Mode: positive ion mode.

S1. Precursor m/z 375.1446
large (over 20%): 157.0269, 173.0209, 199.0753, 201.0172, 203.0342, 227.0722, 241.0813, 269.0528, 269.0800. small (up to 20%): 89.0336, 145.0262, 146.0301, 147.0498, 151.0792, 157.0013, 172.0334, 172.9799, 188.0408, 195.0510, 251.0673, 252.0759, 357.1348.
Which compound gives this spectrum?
Ion C20H23O7+, likely [M+H]+ of C20H22O7; structure open. tR 3.2 min.
Assigned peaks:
  195.0510 = C6H11O7+
  199.0753 = C13H11O2+
  203.0342 = C11H7O4+
  227.0722 = C14H11O3+
  269.0800 = C16H13O4+
  357.1348 = C20H21O6+

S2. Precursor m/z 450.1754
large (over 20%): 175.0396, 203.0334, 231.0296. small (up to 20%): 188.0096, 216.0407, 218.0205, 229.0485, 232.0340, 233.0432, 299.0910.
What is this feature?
Ion C22H28NO9+, likely [M+NH4]+ of C22H24O9; structure open. tR 3.1 min.
Assigned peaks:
  175.0396 = C10H7O3+
  203.0334 = C11H7O4+
  231.0296 = C12H7O5+
  233.0432 = C12H9O5+
  299.0910 = C17H15O5+

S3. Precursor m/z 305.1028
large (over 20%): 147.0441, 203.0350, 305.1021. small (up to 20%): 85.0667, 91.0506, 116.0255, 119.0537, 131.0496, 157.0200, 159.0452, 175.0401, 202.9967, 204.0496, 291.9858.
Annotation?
Ion C16H17O6+, likely [M+H]+ of C16H16O6; structure open. tR 2.6 min.
Assigned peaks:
  131.0496 = C9H7O+
  147.0441 = C9H7O2+
  159.0452 = C10H7O2+
  175.0401 = C10H7O3+
  203.0350 = C11H7O4+
  305.1021 = C16H17O6+ (precursor)

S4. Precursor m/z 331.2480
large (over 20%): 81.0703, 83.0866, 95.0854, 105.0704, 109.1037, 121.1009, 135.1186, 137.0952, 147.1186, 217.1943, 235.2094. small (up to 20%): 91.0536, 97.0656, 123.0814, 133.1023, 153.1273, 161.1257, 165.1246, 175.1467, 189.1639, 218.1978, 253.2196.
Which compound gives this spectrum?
Ion C18H35O5+, likely [M+H]+ of C18H34O5; structure open. tR 3.4 min.
Assigned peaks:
  81.0703 = C6H9+
  83.0866 = C6H11+
  91.0536 = C7H7+
  95.0854 = C7H11+
  97.0656 = C6H9O+
  105.0704 = C8H9+
  121.1009 = C9H13+
  123.0814 = C8H11O+
  133.1023 = C10H13+
  135.1186 = C10H15+
  137.0952 = C9H13O+
  147.1186 = C11H15+
  153.1273 = C10H17O+
  175.1467 = C13H19+
  217.1943 = C16H25+

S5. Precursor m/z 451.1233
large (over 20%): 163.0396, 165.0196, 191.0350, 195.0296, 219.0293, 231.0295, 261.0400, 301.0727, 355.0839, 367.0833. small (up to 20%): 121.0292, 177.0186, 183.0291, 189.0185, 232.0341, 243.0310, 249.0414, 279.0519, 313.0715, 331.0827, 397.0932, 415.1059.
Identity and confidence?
O=C1CC(c2ccc(O)c(O)c2)Oc2cc(O)c(C3OC(CO)C(O)C(O)C3O)c(O)c21 or a close isomer (C21H22O11, [M+H]+). Likely class: Flavonoids. tR 1.9 min.
Ranked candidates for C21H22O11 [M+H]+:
  24% O=C1CC(c2ccc(O)c(O)c2)Oc2cc(O)c(C3OC(CO)C(O)C(O)C3O)c(O)c21
  7% Eriodictyol-8-glucoside, O=C1CC(c2ccc(O)c(O)c2)Oc2c1c(O)cc(O)c2C1OC(CO)C(O)C(O)C1O
  6% 6C-glucosyl-2-hydroxynaringenin, O=C(CC(=O)c1c(O)cc(O)c(C2OC(CO)C(O)C(O)C2O)c1O)c1ccc(O)cc1
  4% O=C1CC(c2cc(O)cc(O)c2)Oc2cc(O)c(C3OC(CO)C(O)C(O)C3O)c(O)c21 (in silico)
  59% not listed
Assigned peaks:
  121.0292 = C7H5O2+
  163.0396 = C9H7O3+
  165.0196 = C8H5O4+
  177.0186 = C9H5O4+
  183.0291 = C8H7O5+
  191.0350 = C10H7O4+
  195.0296 = C9H7O5+
  219.0293 = C11H7O5+
  231.0295 = C12H7O5+
  243.0310 = C13H7O5+
  249.0414 = C12H9O6+
  261.0400 = C13H9O6+
  279.0519 = C13H11O7+
  301.0727 = C16H13O6+
  313.0715 = C17H13O6+
  331.0827 = C17H15O7+
  355.0839 = C19H15O7+
  367.0833 = C20H15O7+
  397.0932 = C21H17O8+
  415.1059 = C21H19O9+

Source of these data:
Mass spectrometer: Maxis II HD Bruker q-TOF
Run type: standard
Title: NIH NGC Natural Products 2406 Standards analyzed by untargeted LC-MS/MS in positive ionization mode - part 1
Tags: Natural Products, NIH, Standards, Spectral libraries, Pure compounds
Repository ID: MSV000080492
